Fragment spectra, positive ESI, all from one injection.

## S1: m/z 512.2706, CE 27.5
m/z 69.034, 15.5 C4H5O+; 79.055, 14.3 C6H7+; 81.071, 9.2 C6H9+; 85.029, 100.0 C4H5O2+; 91.055, 17.8 C7H7+; 93.070, 82.9 C7H9+; 95.086, 20.3 C7H11+; 97.029, 25.2 C5H5O2+; 107.086, 88.8 C8H11+; 127.039, 24.3 C6H7O3+; 135.117, 68.0 C10H15+; 145.050, 44.6 C6H9O4+; 153.127, 8.6 C10H17O+; 163.060, 23.2 C6H11O5+.
Annotation: Likely formula C22H38O12 ([M+NH4]+, ion C22H42NO12+). Likely class: Prenol lipids.

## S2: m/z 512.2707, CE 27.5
m/z 69.034, 6.2 C4H5O+; 79.055, 12.3 C6H7+; 81.071, 8.4 C6H9+; 85.029, 30.2 C4H5O2+; 91.055, 18.9 C7H7+; 93.070, 78.9 C7H9+; 95.086, 14.0 C7H11+; 97.029, 7.1 C5H5O2+; 107.086, 100.0 C8H11+; 127.039, 8.3 C6H7O3+; 135.117, 93.9 C10H15+; 145.050, 12.4 C6H9O4+; 153.127, 18.4 C10H17O+; 163.060, 7.1 C6H11O5+.
Annotation: Likely formula C22H38O12 ([M+NH4]+, ion C22H42NO12+). Likely class: Prenol lipids.

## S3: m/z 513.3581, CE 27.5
m/z 81.071, 42.2 C6H9+; 95.086, 55.5 C7H11+; 105.070, 35.5 C8H9+; 107.086, 55.6 C8H11+; 119.086, 71.2 C9H11+; 121.102, 48.8 C9H13+; 133.101, 47.5 C10H13+; 145.101, 55.8 C11H13+; 159.117, 57.5 C12H15+; 175.148, 42.3 C13H19+; 187.148, 36.6 C14H19+; 189.164, 34.7 C14H21+; 201.164, 87.1 C15H21+; 435.326, 100.0 C30H43O2+.
Annotation: Ion formula C32H49O5+; adduct and structure open. Likely class: Prenol lipids.

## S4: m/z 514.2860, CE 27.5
m/z 67.055, 6.1 C5H7+; 69.034, 3.4; 69.071, 5.7 C5H9+; 79.055, 5.6 C6H7+; 81.071, 100.0 C6H9+; 85.029, 18.1 C4H5O2+; 95.086, 29.2 C7H11+; 97.029, 4.5 C5H5O2+; 127.039, 5.5 C6H7O3+; 137.133, 42.7 C10H17+; 145.050, 7.9 C6H9O4+; 155.143, 18.3 C10H19O+; 163.060, 4.6 C6H11O5+.
Annotation: Likely formula C22H40O12 ([M+NH4]+, ion C22H44NO12+).

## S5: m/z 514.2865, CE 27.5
m/z 67.055, 5.3 C5H7+; 69.034, 3.3; 69.071, 7.0 C5H9+; 79.055, 6.0 C6H7+; 81.071, 100.0 C6H9+; 85.029, 18.3 C4H5O2+; 95.086, 32.6 C7H11+; 97.029, 5.6 C5H5O2+; 127.040, 4.6 C6H7O3+; 137.133, 43.3 C10H17+; 145.050, 9.9 C6H9O4+; 155.143, 18.4 C10H19O+; 163.060, 5.5 C6H11O5+.
Annotation: Likely formula C22H40O12 ([M+NH4]+, ion C22H44NO12+).

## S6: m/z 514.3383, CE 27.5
m/z 67.055, 63.9 C5H7+; 79.055, 50.0 C6H7+; 81.034, 53.5 C5H5O+; 81.071, 70.9 C6H9+; 83.086, 31.1 C6H11+; 91.055, 41.0 C7H7+; 93.071, 59.5 C7H9+; 107.086, 28.3 C8H11+; 193.123, 37.1 C12H17O2+; 211.133, 67.9 C12H19O3+; 269.175, 100.0 C15H25O4+; 285.169, 59.2 C15H25O5+; 461.290, 51.5 C27H41O6+; 479.301, 93.4 C27H43O7+.
Annotation: Likely formula C27H44O8 ([M+NH4]+, ion C27H48NO8+).

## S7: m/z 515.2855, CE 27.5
m/z 67.055, 42.2 C5H7+; 69.034, 26.0 C4H5O+; 79.055, 41.1 C6H7+; 81.034, 30.3 C5H5O+; 81.071, 100.0 C6H9+; 83.050, 25.2 C5H7O+; 91.055, 37.6 C7H7+; 93.071, 62.3 C7H9+; 95.086, 38.4 C7H11+; 105.070, 32.2 C8H9+; 123.117, 24.8 C9H15+; 177.127, 29.1 C12H17O+; 303.159, 28.9; 321.170, 92.0 C18H25O5+.
Annotation: Ion formula C26H43O10+; adduct and structure open.

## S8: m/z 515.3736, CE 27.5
m/z 55.055, 7.9 C4H7+; 67.055, 16.3 C5H7+; 79.055, 10.4 C6H7+; 81.071, 14.4 C6H9+; 91.055, 10.6 C7H7+; 93.071, 12.7 C7H9+; 95.086, 8.4 C7H11+; 105.070, 11.2 C8H9+; 119.086, 10.1 C9H11+; 131.086, 12.0 C10H11+; 145.101, 11.9 C11H13+; 423.327, 8.4 C29H43O2+; 469.370, 7.8 C31H49O3+; 515.374, 100.0 C32H51O5+ precursor.
Annotation: Ion formula C32H51O5+; adduct and structure open.

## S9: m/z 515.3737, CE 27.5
m/z 81.071, 13.3 C6H9+; 95.086, 16.9 C7H11+; 107.086, 17.4 C8H11+; 119.086, 14.2 C9H11+; 121.102, 11.6 C9H13+; 133.101, 10.3 C10H13+; 135.117, 10.3 C10H15+; 145.102, 9.3 C11H13+; 147.117, 12.2 C11H15+; 187.148, 13.0 C14H19+; 189.164, 31.9 C14H21+; 205.159, 36.3; 469.368, 100.0 C31H49O3+; 515.375, 9.2 C32H51O5+ precursor.
Annotation: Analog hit: Ursolic acid | CC1CCC2(C(=O)O)CCC3(C)C(=CCC4C5(C)CCC(O)C(C)(C)C5CCC43C)C2C1C | [M+H]+ | delta +58.0055 | +C2H2O2. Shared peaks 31, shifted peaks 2. Formula C32H50O5, [M+H]+. The formula is firmer than the structure.

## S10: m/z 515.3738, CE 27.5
m/z 93.071, 15.5 C7H9+; 95.086, 20.8 C7H11+; 105.070, 13.6 C8H9+; 107.086, 17.7 C8H11+; 119.086, 21.0 C9H11+; 133.101, 14.7 C10H13+; 135.117, 13.5 C10H15+; 145.101, 15.3 C11H13+; 147.117, 15.5 C11H15+; 189.164, 31.5 C14H21+; 201.164, 19.7 C15H21+; 437.342, 13.9 C30H45O2+; 469.368, 100.0 C31H49O3+; 515.374, 30.3 C32H51O5+ precursor.
Annotation: Ion formula C32H51O5+; adduct and structure open. Likely class: Prenol lipids.

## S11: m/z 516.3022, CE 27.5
m/z 55.055, 26.0 C4H7+; 57.071, 23.0 C4H9+; 69.034, 6.9 C4H5O+; 69.071, 29.0 C5H9+; 71.086, 5.4 C5H11+; 81.071, 8.0 C6H9+; 83.086, 100.0 C6H11+; 85.029, 27.0 C4H5O2+; 97.029, 6.1 C5H5O2+; 97.102, 18.0 C7H13+; 127.039, 5.4 C6H7O3+; 145.050, 9.4 C6H9O4+; 157.159, 47.0 C10H21O+; 175.170, 79.7 C10H23O2+.
Annotation: Likely formula C22H42O12 ([M+NH4]+, ion C22H46NO12+). Likely class: Fatty Acyls.

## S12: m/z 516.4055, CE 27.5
m/z 74.097, 64.2 C4H12N+; 81.071, 16.8 C6H9+; 93.070, 18.9 C7H9+; 95.086, 21.1 C7H11+; 105.071, 17.1 C8H9+; 107.086, 23.0 C8H11+; 109.101, 15.0 C8H13+; 119.086, 15.8 C9H11+; 121.102, 17.8 C9H13+; 133.101, 15.2 C10H13+; 163.148, 18.1 C12H19+; 327.231, 17.8; 423.325, 41.8; 516.405, 100.0 C32H54NO4+ precursor.
Annotation: Ion formula C32H54NO4+; adduct and structure open.

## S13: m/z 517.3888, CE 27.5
m/z 55.019, 9.1 C3H3O+; 55.055, 20.6 C4H7+; 67.055, 20.2 C5H7+; 69.071, 19.9 C5H9+; 79.055, 22.3 C6H7+; 81.071, 19.8 C6H9+; 83.086, 15.7 C6H11+; 91.055, 17.0 C7H7+; 93.071, 18.4 C7H9+; 95.086, 11.5 C7H11+; 97.102, 10.3 C7H13+; 105.070, 11.9 C8H9+; 237.221, 12.9 C16H29O+; 517.389, 100.0 C32H53O5+ precursor.
Annotation: Ion formula C32H53O5+; adduct and structure open.

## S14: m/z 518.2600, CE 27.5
m/z 69.034, 40.1 C4H5O+; 81.034, 34.9 C5H5O+; 81.071, 58.1 C6H9+; 85.029, 73.7 C4H5O2+; 91.055, 37.1 C7H7+; 93.070, 100.0 C7H9+; 95.086, 35.7 C7H11+; 105.070, 39.2 C8H9+; 107.086, 43.2 C8H11+; 109.029, 35.2 C6H5O2+; 111.081, 32.6 C7H11O+; 121.101, 34.5 C9H13+; 127.039, 58.1 C6H7O3+; 133.101, 36.0 C10H13+.
Annotation: Likely formula C24H36O11 ([M+NH4]+, ion C24H40NO11+).

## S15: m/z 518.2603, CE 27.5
m/z 69.034, 16.0 C4H5O+; 79.055, 21.3 C6H7+; 81.071, 21.5 C6H9+; 85.029, 21.8 C4H5O2+; 91.055, 25.7 C7H7+; 93.071, 100.0 C7H9+; 105.070, 40.4 C8H9+; 107.086, 28.5 C8H11+; 119.086, 27.5 C9H11+; 121.102, 92.6 C9H13+; 127.039, 17.3 C6H7O3+; 147.117, 63.2 C11H15+; 149.096, 39.2 C10H13O+; 217.159, 30.4 C15H21O+.
Annotation: Likely formula C24H36O11 ([M+NH4]+, ion C24H40NO11+).

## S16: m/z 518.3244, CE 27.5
m/z 60.082, 16.8 C3H10N+; 71.074, 6.5; 86.097, 51.8 C5H12N+; 98.985, 4.1 H4O4P+; 104.107, 100.0 C5H14NO+; 125.000, 29.0 C2H6O4P+; 184.073, 95.8 C5H15NO4P+; 500.314, 8.8 C26H47NO6P+; 518.324, 33.3 C26H49NO7P+ precursor.
Annotation: Level 3: LPC 18:3 | C26H48NO7P | [M+H]+. Double-bond position and branching are not determined.

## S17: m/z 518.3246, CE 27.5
m/z 60.082, 6.0 C3H10N+; 86.097, 29.3 C5H12N+; 98.985, 3.1; 125.000, 20.6 C2H6O4P+; 184.073, 100.0 C5H15NO4P+; 518.325, 3.1 C26H49NO7P+ precursor.
Annotation: lysophosphatidylcholine; LPC 18:3; C26H48NO7P; [M+H]+. Double-bond position and branching are not determined.

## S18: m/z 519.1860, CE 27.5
m/z 122.036, 5.0; 137.060, 100.0 C8H9O2+; 143.049, 7.2 C10H7O+; 151.039, 15.5 C8H7O3+; 205.086, 3.3; 327.123, 10.9 C19H19O5+; 357.133, 7.3 C20H21O6+; 519.186, 36.2 C26H31O11+ precursor.
Annotation: Ion formula C26H31O11+; adduct and structure open.

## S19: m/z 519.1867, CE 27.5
m/z 85.029, 3.2; 122.037, 4.6; 129.091, 4.3 C7H13O2+; 137.060, 100.0 C8H9O2+; 143.049, 7.7 C10H7O+; 151.039, 12.7 C8H7O3+; 205.086, 3.2; 327.123, 12.3 C19H19O5+; 357.134, 7.0 C20H21O6+; 519.186, 40.9 C26H31O11+ precursor.
Annotation: Ion formula C26H31O11+; adduct and structure open.

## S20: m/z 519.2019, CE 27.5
m/z 91.055, 5.9 C7H7+; 122.037, 6.1; 137.060, 100.0 C8H9O2+; 151.039, 6.0 C8H7O3+; 161.060, 9.9 C10H9O2+; 175.076, 9.3 C11H11O2+; 189.091, 5.8 C12H13O2+; 335.129, 7.6 C21H19O4+; 347.128, 9.8 C22H19O4+; 365.138, 13.2 C22H21O5+; 395.149, 9.3 C23H23O6+; 448.152, 31.4 C26H24O7+•; 501.192, 14.6 C30H29O7+; 519.202, 19.0 C30H31O8+ precursor.
Annotation: Ion formula C30H31O8+; adduct and structure open.

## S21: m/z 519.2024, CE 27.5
m/z 122.037, 8.3; 137.060, 100.0 C8H9O2+; 143.107, 7.5 C8H15O2+; 161.060, 12.7 C10H9O2+; 175.075, 9.0 C11H11O2+; 187.075, 7.1 C12H11O2+; 321.112, 7.6 C20H17O4+; 335.129, 8.3 C21H19O4+; 347.128, 11.5 C22H19O4+; 365.139, 14.8 C22H21O5+; 395.150, 9.4 C23H23O6+; 448.152, 27.0 C26H24O7+•; 501.191, 15.2 C30H29O7+; 519.202, 19.0 C30H31O8+ precursor.
Annotation: Ion formula C30H31O8+; adduct and structure open.

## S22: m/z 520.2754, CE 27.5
m/z 81.071, 65.7 C6H9+; 93.071, 35.1 C7H9+; 95.086, 26.3 C7H11+; 105.070, 76.4 C8H9+; 107.086, 41.5 C8H11+; 109.101, 24.8 C8H13+; 119.086, 26.0 C9H11+; 121.101, 25.2 C9H13+; 125.096, 36.2 C8H13O+; 133.101, 100.0 C10H13+; 143.107, 95.7 C8H15O2+; 147.117, 34.8 C11H15+; 201.164, 31.7 C15H21+; 219.174, 75.2 C15H23O+.
Annotation: Likely formula C24H38O11 ([M+NH4]+, ion C24H42NO11+).

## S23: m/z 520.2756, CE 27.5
m/z 81.071, 96.1 C6H9+; 85.029, 39.8 C4H5O2+; 91.055, 42.3 C7H7+; 93.071, 100.0 C7H9+; 95.086, 47.3 C7H11+; 105.070, 68.5 C8H9+; 107.086, 53.6 C8H11+; 119.086, 43.1 C9H11+; 121.101, 51.3 C9H13+; 133.101, 62.1 C10H13+; 145.101, 66.8 C11H13+; 159.117, 49.7 C12H15+; 201.164, 58.4 C15H21+; 219.175, 56.2 C15H23O+.
Annotation: Likely formula C24H38O11 ([M+NH4]+, ion C24H42NO11+).

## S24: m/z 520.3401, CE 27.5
m/z 60.082, 5.9 C3H10N+; 71.074, 3.2; 86.097, 30.0 C5H12N+; 125.000, 19.7 C2H6O4P+; 184.073, 100.0 C5H15NO4P+; 520.340, 3.3 C26H51NO7P+ precursor.
Annotation: lysophosphatidylcholine; LPC 18:2; C26H50NO7P; [M+H]+. Double-bond position and branching are not determined.

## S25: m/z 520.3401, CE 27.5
m/z 60.082, 17.7 C3H10N+; 67.055, 3.4; 71.074, 6.6; 86.097, 52.0 C5H12N+; 98.985, 3.2; 104.107, 100.0 C5H14NO+; 125.000, 29.6 C2H6O4P+; 184.073, 93.4 C5H15NO4P+; 502.330, 8.7 C26H49NO6P+; 520.340, 32.9 C26H51NO7P+ precursor.
Annotation: Lipid: LPC 18:2 (C26H50NO7P, [M+H]+). The chain is known only by its carbons and double bonds.

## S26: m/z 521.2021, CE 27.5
m/z 103.055, 55.3 C8H7+; 105.070, 4.4 C8H9+; 131.049, 100.0 C9H7O+; 133.065, 3.1; 137.060, 4.1 C8H9O2+; 161.060, 10.4 C10H9O2+; 163.076, 32.3 C10H11O2+.
Annotation: Ion formula C26H33O11+; adduct and structure open.

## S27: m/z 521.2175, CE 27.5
m/z 137.060, 37.6 C8H9O2+; 151.075, 100.0 C9H11O2+; 161.060, 18.0 C10H9O2+; 175.076, 18.5 C11H11O2+; 177.091, 37.9 C11H13O2+; 189.091, 23.6 C12H13O2+; 193.065, 14.8 C14H9O+; 221.060, 25.4 C15H9O2+; 225.091, 22.6 C15H13O2+; 253.086, 27.4 C16H13O3+; 267.102, 15.8 C17H15O3+; 285.112, 83.3 C17H17O4+; 351.159, 19.6 C22H23O4+; 503.206, 23.7 C30H31O7+.
Annotation: Ion formula C30H33O8+; adduct and structure open.

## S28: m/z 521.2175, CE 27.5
m/z 137.060, 43.1 C8H9O2+; 151.076, 85.3 C9H11O2+; 161.060, 19.0 C10H9O2+; 175.076, 21.2 C11H11O2+; 177.091, 39.1 C11H13O2+; 189.091, 27.2 C12H13O2+; 193.065, 21.3 C14H9O+; 221.060, 30.6 C15H9O2+; 225.091, 29.7 C15H13O2+; 253.086, 35.4 C16H13O3+; 267.102, 20.5 C17H15O3+; 285.112, 100.0 C17H17O4+; 351.159, 24.8 C22H23O4+; 503.207, 31.1 C30H31O7+.
Annotation: Ion formula C30H33O8+; adduct and structure open.

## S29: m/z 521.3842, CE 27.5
m/z 55.055, 24.8 C4H7+; 67.055, 32.2 C5H7+; 69.071, 26.1 C5H9+; 79.055, 20.6 C6H7+; 81.034, 34.6 C5H5O+; 81.071, 36.8 C6H9+; 83.086, 25.2 C6H11+; 85.029, 15.2 C4H5O2+; 91.055, 19.1 C7H7+; 93.070, 19.5 C7H9+; 95.086, 26.5 C7H11+; 193.123, 26.3 C12H17O2+; 211.133, 33.2 C12H19O3+; 521.384, 100.0 C31H53O6+ precursor.
Annotation: Ion formula C31H53O6+; adduct and structure open.

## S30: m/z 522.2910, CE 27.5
m/z 79.055, 22.5 C6H7+; 81.071, 95.5 C6H9+; 93.070, 43.1 C7H9+; 95.086, 26.6 C7H11+; 105.070, 45.3 C8H9+; 107.086, 58.5 C8H11+; 109.102, 40.1 C8H13+; 119.086, 86.9 C9H11+; 127.112, 25.2 C8H15O+; 133.101, 43.2 C10H13+; 135.117, 100.0 C10H15+; 147.117, 25.3 C11H15+; 203.180, 73.9 C15H23+; 221.190, 71.5 C15H25O+.
Annotation: Likely formula C24H40O11 ([M+NH4]+, ion C24H44NO11+).

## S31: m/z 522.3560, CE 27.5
m/z 60.082, 16.4 C3H10N+; 71.074, 6.6; 86.097, 49.1 C5H12N+; 98.985, 3.2; 104.108, 100.0 C5H14NO+; 125.000, 27.0 C2H6O4P+; 184.074, 96.9 C5H15NO4P+; 504.345, 9.9 C26H51NO6P+; 522.356, 39.4 C26H53NO7P+ precursor.
Annotation: Level 3: LPC 18:1 | C26H52NO7P | [M+H]+. Double-bond position and branching are not determined.

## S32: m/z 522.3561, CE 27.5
m/z 60.082, 6.0 C3H10N+; 86.097, 29.1 C5H12N+; 98.985, 3.2; 125.000, 20.5 C2H6O4P+; 184.073, 100.0 C5H15NO4P+; 522.354, 3.6 C26H53NO7P+ precursor.
Annotation: [M+H]+ of LPC 18:1, C26H52NO7P (rule-based lipid annotation).

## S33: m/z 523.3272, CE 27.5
m/z 55.055, 26.9 C4H7+; 67.055, 39.3 C5H7+; 69.034, 51.1 C4H5O+; 69.071, 41.2 C5H9+; 81.034, 41.0 C5H5O+; 81.071, 100.0 C6H9+; 85.029, 38.2 C4H5O2+; 93.071, 40.6 C7H9+; 95.086, 84.0 C7H11+; 105.070, 29.9 C8H9+; 107.086, 37.8 C8H11+; 109.102, 51.8 C8H13+; 121.101, 26.6 C9H13+; 127.039, 54.1 C6H7O3+.
Annotation: Ion formula C29H47O8+; adduct and structure open. Likely class: Prenol lipids.

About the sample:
Organism listed for the study: Forsythia viridissima
Mass spectrometer: Q Exactive
Project: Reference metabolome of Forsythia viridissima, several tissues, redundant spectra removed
